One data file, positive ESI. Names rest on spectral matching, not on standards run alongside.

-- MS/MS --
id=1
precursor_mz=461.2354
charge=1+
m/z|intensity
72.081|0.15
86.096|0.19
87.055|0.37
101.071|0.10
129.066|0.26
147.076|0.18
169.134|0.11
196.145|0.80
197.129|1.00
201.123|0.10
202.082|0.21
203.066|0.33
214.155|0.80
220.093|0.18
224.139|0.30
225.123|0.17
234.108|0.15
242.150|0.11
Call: Likely formula C18H32N6O8 ([M+H]+, ion C18H33N6O8+). Likely class: Polypeptides. RT 1.4 min.
Annotated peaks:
- 242.150: C11H20N3O3+
- 234.108: C8H16N3O5+
- 225.123: C11H17N2O3+
- 224.139: C11H18N3O2+
- 220.093: C7H14N3O5+
- 214.155: C10H20N3O2+
- 203.066: C7H11N2O5+
- 202.082: C7H12N3O4+
- 201.123: C9H17N2O3+
- 197.129: C10H17N2O2+
- 196.145: C10H18N3O+
- 169.134: C9H17N2O+
- 147.076: C5H11N2O3+
- 129.066: C5H9N2O2+
- 101.071: C4H9N2O+
- 87.055: C3H7N2O+
- 86.096: C5H12N+
- 72.081: C4H10N+

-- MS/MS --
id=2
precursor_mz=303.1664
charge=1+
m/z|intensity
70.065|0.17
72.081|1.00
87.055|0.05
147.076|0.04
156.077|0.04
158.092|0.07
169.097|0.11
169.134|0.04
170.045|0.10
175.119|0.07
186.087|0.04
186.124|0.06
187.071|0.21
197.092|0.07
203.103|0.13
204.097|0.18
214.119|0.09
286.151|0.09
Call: Likely formula C12H22N4O5 ([M+H]+, ion C12H23N4O5+). RT 1.4 min.
Annotated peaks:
- 214.119: C9H16N3O3+
- 204.097: C7H14N3O4+
- 203.103: C8H15N2O4+
- 197.092: C9H13N2O3+
- 187.071: C7H11N2O4+
- 186.124: C8H16N3O2+
- 186.087: C7H12N3O3+
- 175.119: C6H15N4O2+
- 170.045: C7H8NO4+
- 169.134: C9H17N2O+
- 169.097: C8H13N2O2+
- 158.092: C6H12N3O2+
- 156.077: C6H10N3O2+
- 147.076: C5H11N2O3+
- 87.055: C3H7N2O+
- 72.081: C4H10N+
- 70.065: C4H8N+
Structure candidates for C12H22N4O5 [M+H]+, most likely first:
- Val-Asn-Ala, CC(NC(=O)C(CC(N)=O)NC(=O)C(N)C(C)C)C(=O)O: 0.55
- something else: 0.45

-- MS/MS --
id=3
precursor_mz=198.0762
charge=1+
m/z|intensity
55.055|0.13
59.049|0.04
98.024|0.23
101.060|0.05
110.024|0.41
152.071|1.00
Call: Ion formula C9H12NO4+; adduct and structure open. May be an in-source fragment. RT 1.4 min.
Annotated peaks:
- 152.071: C8H10NO2+
- 110.024: C5H4NO2+
- 101.060: C5H9O2+
- 98.024: C4H4NO2+
- 59.049: C3H7O+
- 55.055: C4H7+

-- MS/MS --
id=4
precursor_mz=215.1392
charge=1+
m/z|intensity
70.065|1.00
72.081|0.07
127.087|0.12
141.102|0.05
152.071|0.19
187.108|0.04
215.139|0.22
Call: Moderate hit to H-Pro-Val-OH, CC(C)C(NC(=O)C1CCCN1)C(=O)O; C10H18N2O3 as [M+H]+. The formula is firmer than the structure. (Organic acids and derivatives > Carboxylic acids and derivatives). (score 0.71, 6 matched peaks). RT 1.4 min.
Annotated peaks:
- 215.139: C10H19N2O3+ (precursor)
- 72.081: C4H10N+
- 70.065: C4H8N+

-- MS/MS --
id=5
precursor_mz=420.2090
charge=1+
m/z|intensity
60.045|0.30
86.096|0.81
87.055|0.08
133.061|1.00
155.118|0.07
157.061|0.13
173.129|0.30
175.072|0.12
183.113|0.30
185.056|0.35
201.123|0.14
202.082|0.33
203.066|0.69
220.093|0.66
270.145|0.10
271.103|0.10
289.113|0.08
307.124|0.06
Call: Likely formula C16H29N5O8 ([M+H]+, ion C16H30N5O8+). Likely class: Polypeptides. RT 1.4 min.
Annotated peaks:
- 307.124: C10H19N4O7+
- 289.113: C10H17N4O6+
- 271.103: C10H15N4O5+
- 270.145: C12H20N3O4+
- 220.093: C7H14N3O5+
- 203.066: C7H11N2O5+
- 202.082: C7H12N3O4+
- 201.123: C9H17N2O3+
- 185.056: C7H9N2O4+
- 183.113: C9H15N2O2+
- 175.072: C6H11N2O4+
- 173.129: C8H17N2O2+
- 157.061: C6H9N2O3+
- 155.118: C8H15N2O+
- 133.061: C4H9N2O3+
- 87.055: C3H7N2O+
- 86.096: C5H12N+
- 60.045: C2H6NO+
Structure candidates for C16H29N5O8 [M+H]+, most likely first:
- CC(C)CC(N)C(=O)NC(CO)C(=O)NC(CO)C(=O)NC(CC(N)=O)C(=O)O (in silico): 0.15
- CCC(C)C(N)C(=O)NC(CO)C(=O)NC(CO)C(=O)NC(CC(N)=O)C(=O)O (in silico): 0.03
- something else: 0.82

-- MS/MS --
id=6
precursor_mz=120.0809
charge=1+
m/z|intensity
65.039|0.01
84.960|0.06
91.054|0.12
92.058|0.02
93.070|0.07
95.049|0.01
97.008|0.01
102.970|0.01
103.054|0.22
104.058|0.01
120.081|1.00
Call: Ion formula C8H10N+; adduct and structure open. May be an in-source fragment. RT 1.4 min.
Annotated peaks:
- 120.081: C8H10N+ (precursor)
- 103.054: C8H7+
- 93.070: C7H9+
- 91.054: C7H7+

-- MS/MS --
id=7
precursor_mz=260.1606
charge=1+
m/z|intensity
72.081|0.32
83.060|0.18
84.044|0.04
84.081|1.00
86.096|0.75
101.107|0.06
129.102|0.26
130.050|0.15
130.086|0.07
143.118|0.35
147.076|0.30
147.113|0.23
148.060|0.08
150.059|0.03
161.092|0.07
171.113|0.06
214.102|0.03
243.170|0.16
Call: Likely formula C11H21N3O4 ([M+H]+, ion C11H22N3O4+). RT 1.4 min.
Annotated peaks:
- 171.113: C8H15N2O2+
- 161.092: C6H13N2O3+
- 148.060: C5H10NO4+
- 147.113: C6H15N2O2+
- 147.076: C5H11N2O3+
- 143.118: C7H15N2O+
- 130.086: C6H12NO2+
- 130.050: C5H8NO3+
- 129.102: C6H13N2O+
- 101.107: C5H13N2+
- 86.096: C5H12N+
- 84.081: C5H10N+
- 83.060: C4H7N2+
- 72.081: C4H10N+

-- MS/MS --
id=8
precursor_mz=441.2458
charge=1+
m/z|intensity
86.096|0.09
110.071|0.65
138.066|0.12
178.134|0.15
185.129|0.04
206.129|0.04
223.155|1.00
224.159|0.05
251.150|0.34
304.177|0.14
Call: Likely formula C19H32N6O6 ([M+H]+, ion C19H33N6O6+). Likely class: Polypeptides. RT 1.4 min.
Annotated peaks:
- 304.177: C15H22N5O2+
- 251.150: C12H19N4O2+
- 223.155: C11H19N4O+
- 178.134: C10H16N3+
- 138.066: C6H8N3O+
- 110.071: C5H8N3+
- 86.096: C5H12N+
Structure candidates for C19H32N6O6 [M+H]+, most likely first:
- CC(C)CC(NC(=O)C(N)Cc1cnc[nH]1)C(=O)NC(C)C(=O)NC(C(=O)O)C(C)O (in silico): 0.09
- CCC(C)C(NC(=O)C(N)Cc1cnc[nH]1)C(=O)NC(C)C(=O)NC(C(=O)O)C(C)O (in silico): 0.03
- something else: 0.88

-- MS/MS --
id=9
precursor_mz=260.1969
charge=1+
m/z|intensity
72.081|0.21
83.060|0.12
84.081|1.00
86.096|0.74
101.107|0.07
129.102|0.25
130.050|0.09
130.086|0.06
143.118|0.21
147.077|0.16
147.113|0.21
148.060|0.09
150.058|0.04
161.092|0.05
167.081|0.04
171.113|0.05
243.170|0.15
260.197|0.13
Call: Likely formula C12H25N3O3 ([M+H]+, ion C12H26N3O3+). Likely class: Carboxylic acids and derivatives. RT 1.4 min.
Annotated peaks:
- 260.197: C12H26N3O3+ (precursor)
- 243.170: C12H23N2O3+
- 171.113: C8H15N2O2+
- 161.092: C6H13N2O3+
- 147.113: C6H15N2O2+
- 147.077: C5H11N2O3+
- 143.118: C7H15N2O+
- 130.086: C6H12NO2+
- 130.050: C5H8NO3+
- 129.102: C6H13N2O+
- 101.107: C5H13N2+
- 86.096: C5H12N+
- 84.081: C5H10N+
- 83.060: C4H7N2+
- 72.081: C4H10N+
Structure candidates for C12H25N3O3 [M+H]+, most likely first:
- isoleucyl-lysine, CCC(C)C(N)C(=O)NC(CCCCN)C(=O)O: 0.17
- leucyllysine, CC(C)CC(N)C(=O)NC(CCCCN)C(=O)O: 0.10
- H-Lys-Leu-OH, CC(C)CC(NC(=O)C(N)CCCCN)C(=O)O: 0.04
- Lysyl-Isoleucine, CCC(C)C(NC(=O)C(N)CCCCN)C(=O)O: 0.04
- something else: 0.65

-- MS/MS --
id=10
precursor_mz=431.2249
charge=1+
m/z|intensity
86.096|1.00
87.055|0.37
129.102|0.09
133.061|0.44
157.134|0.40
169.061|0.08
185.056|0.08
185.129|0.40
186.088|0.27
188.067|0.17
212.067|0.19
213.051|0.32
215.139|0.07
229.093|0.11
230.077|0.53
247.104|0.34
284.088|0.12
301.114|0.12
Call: Likely formula C17H30N6O7 ([M+H]+, ion C17H31N6O7+). RT 1.5 min.
Annotated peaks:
- 301.114: C11H17N4O6+
- 284.088: C11H14N3O6+
- 247.104: C8H15N4O5+
- 230.077: C8H12N3O5+
- 229.093: C8H13N4O4+
- 215.139: C10H19N2O3+
- 213.051: C8H9N2O5+
- 212.067: C8H10N3O4+
- 188.067: C6H10N3O4+
- 186.088: C7H12N3O3+
- 185.129: C9H17N2O2+
- 169.061: C7H9N2O3+
- 157.134: C8H17N2O+
- 133.061: C4H9N2O3+
- 129.102: C6H13N2O+
- 87.055: C3H7N2O+
- 86.096: C5H12N+
Structure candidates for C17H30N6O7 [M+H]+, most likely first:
- CCC(C)C(N)C(=O)NC(C)C(=O)NC(CC(N)=O)C(=O)NC(CC(N)=O)C(=O)O (in silico): 0.22
- something else: 0.78

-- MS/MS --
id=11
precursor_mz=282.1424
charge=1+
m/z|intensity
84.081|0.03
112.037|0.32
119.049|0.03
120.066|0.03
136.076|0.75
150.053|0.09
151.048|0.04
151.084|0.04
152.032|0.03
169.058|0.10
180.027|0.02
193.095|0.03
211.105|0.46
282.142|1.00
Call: Likely formula C11H21N3O4 ([M+Na]+, ion C11H21N3NaO4+). RT 1.5 min.
Annotated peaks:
- 282.142: C11H21N3NaO4+ (precursor)
- 211.105: C8H16N2NaO3+
- 193.095: C8H14N2NaO2+
- 169.058: C5H10N2NaO3+
- 151.084: C6H12N2NaO+
- 151.048: C5H8N2NaO2+
- 150.053: C6H9NNaO2+
- 136.076: C8H10NO+
- 120.066: C4H10NO3+
- 112.037: C3H7NNaO2+
- 84.081: C5H10N+

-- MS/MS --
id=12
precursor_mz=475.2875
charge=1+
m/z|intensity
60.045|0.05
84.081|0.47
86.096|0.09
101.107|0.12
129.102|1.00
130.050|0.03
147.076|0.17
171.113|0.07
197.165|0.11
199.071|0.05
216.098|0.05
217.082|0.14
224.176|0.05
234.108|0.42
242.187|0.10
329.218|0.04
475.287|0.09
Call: Likely formula C20H38N6O7 ([M+H]+, ion C20H39N6O7+). Likely class: Polypeptides. RT 1.5 min.
Annotated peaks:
- 475.287: C20H39N6O7+ (precursor)
- 329.218: C15H29N4O4+
- 242.187: C12H24N3O2+
- 234.108: C8H16N3O5+
- 224.176: C12H22N3O+
- 217.082: C8H13N2O5+
- 216.098: C8H14N3O4+
- 199.071: C8H11N2O4+
- 197.165: C11H21N2O+
- 171.113: C8H15N2O2+
- 147.076: C5H11N2O3+
- 129.102: C6H13N2O+
- 101.107: C5H13N2+
- 86.096: C5H12N+
- 84.081: C5H10N+
- 60.045: C2H6NO+

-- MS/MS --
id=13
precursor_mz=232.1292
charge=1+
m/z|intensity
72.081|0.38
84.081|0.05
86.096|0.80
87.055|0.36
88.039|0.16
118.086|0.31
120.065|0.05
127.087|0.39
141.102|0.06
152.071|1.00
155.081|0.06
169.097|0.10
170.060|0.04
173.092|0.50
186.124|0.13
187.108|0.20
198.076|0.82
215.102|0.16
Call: Likely formula C9H17N3O4 ([M+H]+, ion C9H18N3O4+). RT 1.5 min.
Annotated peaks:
- 215.102: C9H15N2O4+
- 187.108: C8H15N2O3+
- 186.124: C8H16N3O2+
- 173.092: C7H13N2O3+
- 169.097: C8H13N2O2+
- 155.081: C7H11N2O2+
- 152.071: C8H10NO2+
- 141.102: C7H13N2O+
- 127.087: C6H11N2O+
- 120.065: C4H10NO3+
- 118.086: C5H12NO2+
- 88.039: C3H6NO2+
- 87.055: C3H7N2O+
- 86.096: C5H12N+
- 84.081: C5H10N+
- 72.081: C4H10N+
Structure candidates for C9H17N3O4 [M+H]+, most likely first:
- Asn-Val, CC(C)C(NC(=O)C(N)CC(N)=O)C(=O)O: 0.32
- something else: 0.68

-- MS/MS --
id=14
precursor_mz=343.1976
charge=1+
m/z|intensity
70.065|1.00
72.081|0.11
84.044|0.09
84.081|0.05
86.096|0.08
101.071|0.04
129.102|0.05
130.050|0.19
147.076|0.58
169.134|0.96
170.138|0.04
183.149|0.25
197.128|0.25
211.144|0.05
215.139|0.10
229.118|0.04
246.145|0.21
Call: Likely formula C15H26N4O5 ([M+H]+, ion C15H27N4O5+). RT 1.5 min.
Annotated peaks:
- 246.145: C10H20N3O4+
- 215.139: C10H19N2O3+
- 211.144: C11H19N2O2+
- 197.128: C10H17N2O2+
- 183.149: C10H19N2O+
- 169.134: C9H17N2O+
- 147.076: C5H11N2O3+
- 130.050: C5H8NO3+
- 129.102: C6H13N2O+
- 86.096: C5H12N+
- 84.081: C5H10N+
- 84.044: C4H6NO+
- 72.081: C4H10N+
- 70.065: C4H8N+
Structure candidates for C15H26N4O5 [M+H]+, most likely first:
- CC(NC(=O)CNC(=O)C(NC(=O)C1CCCN1)C(C)C)C(=O)O (in silico): 0.19
- something else: 0.81

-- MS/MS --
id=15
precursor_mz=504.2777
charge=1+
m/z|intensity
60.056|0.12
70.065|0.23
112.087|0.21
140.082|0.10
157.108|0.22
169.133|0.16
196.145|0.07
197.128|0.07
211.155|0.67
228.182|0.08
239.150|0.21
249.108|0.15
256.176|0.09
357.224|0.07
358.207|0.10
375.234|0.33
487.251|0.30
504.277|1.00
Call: Ion formula C20H38N7O8+; adduct and structure open. RT 1.5 min.
Annotated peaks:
- 504.277: C20H38N7O8+ (precursor)
- 487.251: C20H35N6O8+
- 375.234: C15H31N6O5+
- 358.207: C15H28N5O5+
- 357.224: C15H29N6O4+
- 256.176: C11H22N5O2+
- 249.108: C9H17N2O6+
- 228.182: C10H22N5O+
- 211.155: C10H19N4O+
- 197.128: C10H17N2O2+
- 196.145: C10H18N3O+
- 169.133: C9H17N2O+
- 157.108: C6H13N4O+
- 140.082: C6H10N3O+
- 112.087: C5H10N3+
- 70.065: C4H8N+

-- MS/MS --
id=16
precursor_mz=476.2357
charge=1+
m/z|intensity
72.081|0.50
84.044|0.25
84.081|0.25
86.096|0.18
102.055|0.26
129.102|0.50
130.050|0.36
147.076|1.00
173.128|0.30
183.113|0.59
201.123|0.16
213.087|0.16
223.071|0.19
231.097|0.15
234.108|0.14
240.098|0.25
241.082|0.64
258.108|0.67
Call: Likely formula C19H33N5O9 ([M+H]+, ion C19H34N5O9+). RT 1.5 min.
Annotated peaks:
- 258.108: C10H16N3O5+
- 241.082: C10H13N2O5+
- 240.098: C10H14N3O4+
- 234.108: C8H16N3O5+
- 231.097: C9H15N2O5+
- 223.071: C10H11N2O4+
- 213.087: C9H13N2O4+
- 201.123: C9H17N2O3+
- 183.113: C9H15N2O2+
- 173.128: C8H17N2O2+
- 147.076: C5H11N2O3+
- 130.050: C5H8NO3+
- 129.102: C6H13N2O+
- 102.055: C4H8NO2+
- 86.096: C5H12N+
- 84.081: C5H10N+
- 84.044: C4H6NO+
- 72.081: C4H10N+

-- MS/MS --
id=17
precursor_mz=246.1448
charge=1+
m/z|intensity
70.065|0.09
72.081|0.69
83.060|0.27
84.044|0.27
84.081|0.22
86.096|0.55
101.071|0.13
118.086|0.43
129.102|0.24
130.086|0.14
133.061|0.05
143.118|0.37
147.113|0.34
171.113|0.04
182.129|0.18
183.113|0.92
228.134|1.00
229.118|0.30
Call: Ion formula C10H20N3O4+; adduct and structure open. Likely class: Carboxylic acids and derivatives. RT 1.5 min.
Annotated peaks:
- 229.118: C10H17N2O4+
- 228.134: C10H18N3O3+
- 183.113: C9H15N2O2+
- 182.129: C9H16N3O+
- 171.113: C8H15N2O2+
- 147.113: C6H15N2O2+
- 143.118: C7H15N2O+
- 133.061: C4H9N2O3+
- 130.086: C6H12NO2+
- 129.102: C6H13N2O+
- 118.086: C5H12NO2+
- 101.071: C4H9N2O+
- 86.096: C5H12N+
- 84.081: C5H10N+
- 84.044: C4H6NO+
- 83.060: C4H7N2+
- 72.081: C4H10N+
- 70.065: C4H8N+

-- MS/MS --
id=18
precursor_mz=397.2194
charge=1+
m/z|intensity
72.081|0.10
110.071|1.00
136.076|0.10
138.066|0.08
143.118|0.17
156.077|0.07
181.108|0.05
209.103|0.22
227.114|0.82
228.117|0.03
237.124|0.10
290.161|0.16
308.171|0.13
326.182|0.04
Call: Likely formula C17H28N6O5 ([M+H]+, ion C17H29N6O5+). Likely class: Polypeptides. RT 1.6 min.
Annotated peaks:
- 308.171: C14H22N5O3+
- 290.161: C14H20N5O2+
- 237.124: C12H17N2O3+
- 227.114: C9H15N4O3+
- 209.103: C9H13N4O2+
- 181.108: C8H13N4O+
- 156.077: C6H10N3O2+
- 143.118: C7H15N2O+
- 138.066: C6H8N3O+
- 136.076: C8H10NO+
- 110.071: C5H8N3+
- 72.081: C4H10N+
Structure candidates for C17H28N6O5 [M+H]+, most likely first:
- CC(C)CC(NC(=O)CN)C(=O)NC(Cc1cnc[nH]1)C(=O)NC(C)C(=O)O (in silico): 0.12
- CCC(C)C(NC(=O)CN)C(=O)NC(Cc1cnc[nH]1)C(=O)NC(C)C(=O)O (in silico): 0.10
- something else: 0.78

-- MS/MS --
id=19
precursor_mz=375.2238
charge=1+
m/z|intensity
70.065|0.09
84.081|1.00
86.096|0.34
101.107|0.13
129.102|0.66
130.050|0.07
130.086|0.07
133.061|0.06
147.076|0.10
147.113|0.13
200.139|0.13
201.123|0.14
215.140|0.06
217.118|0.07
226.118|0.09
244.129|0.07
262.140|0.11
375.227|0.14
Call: Likely formula C16H30N4O6 ([M+H]+, ion C16H31N4O6+). Likely class: Polypeptides. RT 1.6 min.
Annotated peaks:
- 375.227: C16H31N4O6+ (precursor)
- 262.140: C10H20N3O5+
- 244.129: C10H18N3O4+
- 226.118: C10H16N3O3+
- 217.118: C9H17N2O4+
- 215.140: C10H19N2O3+
- 201.123: C9H17N2O3+
- 200.139: C9H18N3O2+
- 147.113: C6H15N2O2+
- 147.076: C5H11N2O3+
- 133.061: C4H9N2O3+
- 130.086: C6H12NO2+
- 130.050: C5H8NO3+
- 129.102: C6H13N2O+
- 101.107: C5H13N2+
- 86.096: C5H12N+
- 84.081: C5H10N+
- 70.065: C4H8N+
Structure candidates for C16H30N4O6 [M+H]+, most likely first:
- aspartylleucyllysine, CC(C)CC(NC(=O)C(N)CC(=O)O)C(=O)NC(CCCCN)C(=O)O: 0.27
- aspartylisoleucyllysine, CCC(C)C(NC(=O)C(N)CC(=O)O)C(=O)NC(CCCCN)C(=O)O: 0.06
- leucylaspartyllysine, CC(C)CC(N)C(=O)NC(CC(=O)O)C(=O)NC(CCCCN)C(=O)O: 0.04
- something else: 0.63

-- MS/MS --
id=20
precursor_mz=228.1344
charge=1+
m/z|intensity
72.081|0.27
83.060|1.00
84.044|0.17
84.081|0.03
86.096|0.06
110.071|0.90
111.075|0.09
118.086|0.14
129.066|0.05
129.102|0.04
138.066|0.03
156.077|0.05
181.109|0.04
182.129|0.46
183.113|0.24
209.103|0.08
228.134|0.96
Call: Ion formula C10H18N3O3+; adduct and structure open. Likely class: Carboxylic acids and derivatives. Co-elutes with scan 17, which gives this ion as a fragment: possibly formed in the source. RT 1.6 min.
Annotated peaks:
- 228.134: C10H18N3O3+ (precursor)
- 183.113: C9H15N2O2+
- 182.129: C9H16N3O+
- 156.077: C6H10N3O2+
- 129.102: C6H13N2O+
- 129.066: C5H9N2O2+
- 118.086: C5H12NO2+
- 110.071: C5H8N3+
- 86.096: C5H12N+
- 84.044: C4H6NO+
- 83.060: C4H7N2+
- 72.081: C4H10N+

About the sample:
Species named by the depositors: Mammalia
Acquired on: Q Exactive
Study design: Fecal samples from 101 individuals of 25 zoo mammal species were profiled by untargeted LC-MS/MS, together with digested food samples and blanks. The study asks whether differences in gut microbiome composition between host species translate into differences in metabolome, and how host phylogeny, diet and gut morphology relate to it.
Extract: 50% methanol
Method: LC-MS/MS, Q Exactive, DDA
Material: in vitro digested food
Study: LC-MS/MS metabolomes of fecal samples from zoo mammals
